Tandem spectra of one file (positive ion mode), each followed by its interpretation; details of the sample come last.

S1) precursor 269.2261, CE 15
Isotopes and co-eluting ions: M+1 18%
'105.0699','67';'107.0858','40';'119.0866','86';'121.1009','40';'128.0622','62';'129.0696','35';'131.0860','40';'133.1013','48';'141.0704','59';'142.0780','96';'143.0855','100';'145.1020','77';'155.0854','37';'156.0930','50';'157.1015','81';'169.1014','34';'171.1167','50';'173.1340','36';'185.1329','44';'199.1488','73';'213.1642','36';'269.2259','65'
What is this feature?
Peaks explained: 199.1488 C15H19+, 157.1015 C12H13+, 145.1020 C11H13+, 143.0855 C11H11+, 119.0866 C9H11+, 105.0699 C8H9+. Composition C20H29+; not identified further. (p = 0.95). tR 77 s.

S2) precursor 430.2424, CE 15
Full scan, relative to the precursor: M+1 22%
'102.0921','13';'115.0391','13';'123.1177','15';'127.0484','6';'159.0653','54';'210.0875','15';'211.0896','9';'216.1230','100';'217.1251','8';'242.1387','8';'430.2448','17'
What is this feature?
Assigned ions: 242.1387 C12H20NO4+, 216.1230 C10H18NO4+, 159.0653 C7H11O4+, 123.1177 C9H15+, 115.0391 C5H7O3+, 102.0921 C5H12NO+. Ion C21H36NO8+, likely [M+H]+ of C21H35NO8; structure open. (p = 0.95). tR 77 s.
Ranked candidates for C21H35NO8 [M+H]+: COC(=O)CCC(=O)OCCN1C(C)(C)CC(OC(=O)CCC(=O)OC)CC1(C)C (0.63); none of these (0.37)

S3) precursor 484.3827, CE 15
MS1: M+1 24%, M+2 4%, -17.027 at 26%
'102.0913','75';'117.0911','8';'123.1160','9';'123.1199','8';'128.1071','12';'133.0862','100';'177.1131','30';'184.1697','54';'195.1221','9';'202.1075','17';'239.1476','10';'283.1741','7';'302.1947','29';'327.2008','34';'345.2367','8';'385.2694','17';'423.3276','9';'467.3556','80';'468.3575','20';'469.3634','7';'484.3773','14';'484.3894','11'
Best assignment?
Fragments: 184.1697 C11H22NO+, 133.0862 C6H13O3+. Composition C24H54NO8+; not identified further. (p = 0.93). tR 83 s.

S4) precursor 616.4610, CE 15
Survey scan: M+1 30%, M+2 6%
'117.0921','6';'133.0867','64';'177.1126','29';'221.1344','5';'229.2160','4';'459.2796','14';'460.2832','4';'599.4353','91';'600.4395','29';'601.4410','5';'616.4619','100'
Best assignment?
Fragment formulas: 599.4353 C30H63O11+, 177.1126 C8H17O4+, 133.0867 C6H13O3+. Ion C30H66NO11+, likely [M+NH4]+ of C30H62O11; structure open. (p = 0.98). tR 85 s.
Ranked candidates for C30H62O11 [M+NH4]+: CCCCCCCCCCOCCOCCOCCOCCOCCOCCOCCOCCOCCOCCO (0.53); none of these (0.47)

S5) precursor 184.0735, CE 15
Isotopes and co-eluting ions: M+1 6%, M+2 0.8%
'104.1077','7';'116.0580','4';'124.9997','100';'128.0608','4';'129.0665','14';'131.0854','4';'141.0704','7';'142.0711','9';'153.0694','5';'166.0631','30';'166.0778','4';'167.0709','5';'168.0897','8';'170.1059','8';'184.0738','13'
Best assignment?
Composition C10H11NNaO+; not identified further. May be an in-source fragment. (p = 0.91). tR 205 s.

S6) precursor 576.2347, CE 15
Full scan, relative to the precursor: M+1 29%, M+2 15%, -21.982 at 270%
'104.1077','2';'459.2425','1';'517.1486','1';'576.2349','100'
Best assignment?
Composition C26H44KNNaO7S+; not identified further. Another ion of the same compound would help confirm this. (p = 0.95). tR 228 s.

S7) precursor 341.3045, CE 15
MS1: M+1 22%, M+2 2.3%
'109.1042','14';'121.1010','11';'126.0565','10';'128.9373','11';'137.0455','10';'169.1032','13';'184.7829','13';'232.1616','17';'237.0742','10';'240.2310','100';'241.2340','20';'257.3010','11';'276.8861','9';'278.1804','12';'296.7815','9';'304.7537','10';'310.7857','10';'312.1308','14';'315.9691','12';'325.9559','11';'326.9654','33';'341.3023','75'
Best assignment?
Not annotated. tR 380 s.

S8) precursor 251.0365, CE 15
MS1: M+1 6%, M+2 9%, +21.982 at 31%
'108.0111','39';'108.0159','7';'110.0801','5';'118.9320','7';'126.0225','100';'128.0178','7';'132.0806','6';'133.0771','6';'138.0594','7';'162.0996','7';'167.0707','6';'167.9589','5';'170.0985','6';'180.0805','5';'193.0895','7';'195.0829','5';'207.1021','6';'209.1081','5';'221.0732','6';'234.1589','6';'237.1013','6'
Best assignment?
Composition C4H15N2O6S2+; not identified further. Another ion of the same compound would help confirm this. (p = 0.90). tR 473 s.

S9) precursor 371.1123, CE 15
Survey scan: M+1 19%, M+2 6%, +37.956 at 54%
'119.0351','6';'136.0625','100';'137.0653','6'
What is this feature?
Ion C13H19N6O5S+, likely [M+H]+ of C13H18N6O5S; structure open. (p = 1.00). tR 598 s.
Ranked candidates for C13H18N6O5S [M+H]+: s-adenosyl-l-cysteine, Nc1ncnc2c1ncn2C1OC(CSCC(N)C(=O)O)C(O)C1O (0.55); none of these (0.45)

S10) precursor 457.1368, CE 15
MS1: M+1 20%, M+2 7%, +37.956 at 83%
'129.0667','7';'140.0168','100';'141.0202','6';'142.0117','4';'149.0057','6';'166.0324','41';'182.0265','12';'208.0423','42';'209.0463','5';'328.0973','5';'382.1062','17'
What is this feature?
Peaks explained: 382.1062 C16H20N3O6S+, 208.0423 C10H10NO2S+, 182.0265 C8H8NO2S+, 166.0324 C8H8NOS+, 140.0168 C6H6NOS+, 129.0667 C5H9N2O2+. Ion C18H25N4O8S+, likely [M+H]+ of C18H24N4O8S; structure open. (p = 1.00). tR 611 s.
Ranked candidates for C18H24N4O8S [M+H]+: acetaminophen glutathione conjugate, CC(=O)Nc1ccc(O)c(SCC(NC(=O)CCC(N)C(=O)O)C(=O)NCC(=O)O)c1 (0.52); none of these (0.48)

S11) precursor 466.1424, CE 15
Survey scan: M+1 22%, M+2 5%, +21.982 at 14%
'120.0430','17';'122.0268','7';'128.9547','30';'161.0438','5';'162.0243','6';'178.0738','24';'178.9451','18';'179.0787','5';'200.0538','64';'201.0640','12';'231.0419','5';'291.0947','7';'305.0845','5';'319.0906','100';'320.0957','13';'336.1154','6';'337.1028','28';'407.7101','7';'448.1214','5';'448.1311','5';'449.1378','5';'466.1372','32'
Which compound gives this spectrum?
Fragment formulas: 337.1028 C14H14N6NaO3+, 319.0906 C13H16N2NaO6+, 120.0430 C5H7NNaO+. Ion C19H21N7NaO6+, likely [M+Na]+ of C19H21N7O6; structure open. (p = 0.93). tR 662 s.
Ranked candidates for C19H21N7O6 [M+Na]+: Dihydrofolic acid, Nc1nc(=O)c2c([nH]1)NCC(CNc1ccc(C(=O)NC(CCC(=O)O)C(=O)O)cc1)=N2 (0.44); none of these (0.56)

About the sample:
Mass spectrometer: Waters SYNAPT G2-S
